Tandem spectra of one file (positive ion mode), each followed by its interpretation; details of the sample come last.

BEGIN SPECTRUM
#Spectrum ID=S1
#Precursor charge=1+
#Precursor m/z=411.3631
81.0701 ... 37 = C6H9+
95.0857 ... 100 = C7H11+
107.0857 ... 52 = C8H11+
109.1014 ... 75 = C8H13+
121.1015 ... 42 = C9H13+
133.1016 ... 42
135.1170 ... 40 = C10H15+
175.1486 ... 46 = C13H19+
203.1799 ... 44 = C15H23+
411.3690 ... 47
END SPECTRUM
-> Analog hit: Beta-Boswellic acid | CC1CCC2(C)CCC3(C)C(=CCC4C5(C)CCC(O)C(C)(C(=O)O)C5CCC43C)C2C1C | [M+H-H2O]+ | delta -27.9949 | -CO. Ion formula C29H47O+. The formula is firmer than the structure. Eluted at 11.7 min.

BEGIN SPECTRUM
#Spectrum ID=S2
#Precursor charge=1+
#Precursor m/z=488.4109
81.0702 ... 83 = C6H9+
93.0700 ... 73 = C7H9+
95.0857 ... 90 = C7H11+
105.0701 ... 56 = C8H9+
107.0857 ... 96 = C8H11+
109.1014 ... 100 = C8H13+
121.1014 ... 69 = C9H13+
133.1013 ... 61
135.1169 ... 71 = C10H15+
147.1170 ... 77 = C11H15+
END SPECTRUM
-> Composition C31H54NO3+; not identified further. Class: Prenol lipids. Eluted at 11.6 min.

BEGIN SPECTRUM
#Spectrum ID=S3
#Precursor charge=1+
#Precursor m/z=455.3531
81.0702 ... 18 = C6H9+
83.0859 ... 100 = C6H11+
93.0702 ... 14 = C7H9+
95.0858 ... 13 = C7H11+
105.0701 ... 14 = C8H9+
109.1015 ... 16 = C8H13+
193.1226 ... 67 = C12H17O2+
267.1747 ... 11 = C19H23O+
405.3162 ... 30 = C29H41O+ loss of CH6O2
423.3267 ... 24 = C29H43O2+ loss of CH4O
END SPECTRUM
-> Composition C30H47O3+; not identified further. Class: Steroids and steroid derivatives. Eluted at 12.4 min.

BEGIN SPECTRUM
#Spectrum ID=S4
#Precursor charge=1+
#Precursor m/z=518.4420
81.0701 ... 43 = C6H9+
89.0599 ... 75
95.0857 ... 43 = C7H11+
99.0806 ... 42 = C6H11O+
109.1013 ... 37 = C8H13+
133.0862 ... 30
151.0968 ... 44 = C6H15O4+
207.1593 ... 100 = C10H23O4+
245.2265 ... 62 = C18H29+
263.2372 ... 50 = C18H31O+
END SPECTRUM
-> C29H60NO6+; most likely C29H56O6 as [M+NH4]+. No structure assigned. Class: Fatty Acyls. Eluted at 12.1 min.

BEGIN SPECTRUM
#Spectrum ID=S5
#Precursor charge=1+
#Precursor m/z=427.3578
83.0857 ... 23 = C6H11+
85.1014 ... 14 = C6H13+
95.0857 ... 15 = C7H11+
97.1013 ... 27 = C7H13+
109.1013 ... 14 = C8H13+
111.1170 ... 24 = C8H15+
219.1381 ... 18 = C14H19O2+
225.2217 ... 100 = C15H29O+
409.3474 ... 20 = C29H45O+ loss of H2O
427.3600 ... 66 = C29H47O2+ precursor
END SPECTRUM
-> Composition C29H47O2+; not identified further. Eluted at 11.8 min.

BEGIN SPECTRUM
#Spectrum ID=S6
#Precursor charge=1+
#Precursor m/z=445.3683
81.0701 ... 15 = C6H9+
83.0858 ... 21 = C6H11+
95.0857 ... 21 = C7H11+
109.1014 ... 16 = C8H13+
149.0961 ... 18 = C10H13O+
163.1121 ... 15 = C11H15O+
165.0913 ... 100 = C10H13O2+
409.3472 ... 60 = C29H45O+ loss of 2 H2O
427.3581 ... 59 = C29H47O2+ loss of H2O
445.3704 ... 21 = C29H49O3+ precursor
END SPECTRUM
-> Composition C29H49O3+; not identified further. Eluted at 11.8 min.

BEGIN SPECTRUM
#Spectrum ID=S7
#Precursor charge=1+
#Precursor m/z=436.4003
85.1014 ... 100 = C6H13+
87.0443 ... 11 = C4H7O2+
89.0598 ... 29
99.1170 ... 15 = C7H15+
117.0912 ... 33 = C6H13O2+
133.0858 ... 11
195.1232 ... 19 = C8H19O5+
227.2370 ... 15 = C15H31O+
285.2793 ... 14
419.3741 ... 16 = C24H51O5+ loss of NH3
END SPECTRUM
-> C24H54NO5+; most likely C24H50O5 as [M+NH4]+. No structure assigned. Class: Organooxygen compounds. Eluted at 11.9 min.
Chance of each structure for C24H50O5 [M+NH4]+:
2-[2-[2-(2-hexadecoxyethoxy)ethoxy]ethoxy]ethanol, CCCCCCCCCCCCCCCCOCCOCCOCCOCCO: 0.43
CCCCCCCCCCCCOCC(C)OCC(C)OCC(C)OCC(C)O: 0.08
CCCCCCCCCCCCCCCOCC(C)OCCOCCOCCO (in silico): 0.03
other: 0.46

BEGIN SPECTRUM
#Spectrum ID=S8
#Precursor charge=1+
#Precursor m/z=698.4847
107.0856 ... 49 = C8H11+
109.1014 ... 21 = C8H13+
125.0598 ... 35 = C7H9O2+
125.0963 ... 100 = C8H13O+
149.0964 ... 40 = C10H13O+
261.1850 ... 21 = C17H25O2+
319.2274 ... 30 = C20H31O3+
443.3155 ... 24
461.3271 ... 68 = C28H45O5+
631.4210 ... 24 = C37H59O8+ loss of CH9NO2
END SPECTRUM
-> C38H68NO10+; most likely C38H64O10 as [M+NH4]+. No structure assigned. Eluted at 12.1 min.

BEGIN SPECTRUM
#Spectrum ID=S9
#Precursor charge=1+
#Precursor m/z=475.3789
81.0700 ... 27 = C6H9+
93.0700 ... 29 = C7H9+
95.0856 ... 68 = C7H11+
107.0856 ... 19 = C8H11+
109.1015 ... 30 = C8H13+
119.0857 ... 20 = C9H11+
121.1014 ... 17 = C9H13+
137.0963 ... 19 = C9H13O+
425.3423 ... 93 = C29H45O2+ loss of CH6O2
443.3528 ... 100 = C29H47O3+ loss of CH4O
END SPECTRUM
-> Composition C30H51O4+; not identified further. Eluted at 11.8 min.

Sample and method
Source given for the study: environmental samples
Acquired on: Q Exactive
Material: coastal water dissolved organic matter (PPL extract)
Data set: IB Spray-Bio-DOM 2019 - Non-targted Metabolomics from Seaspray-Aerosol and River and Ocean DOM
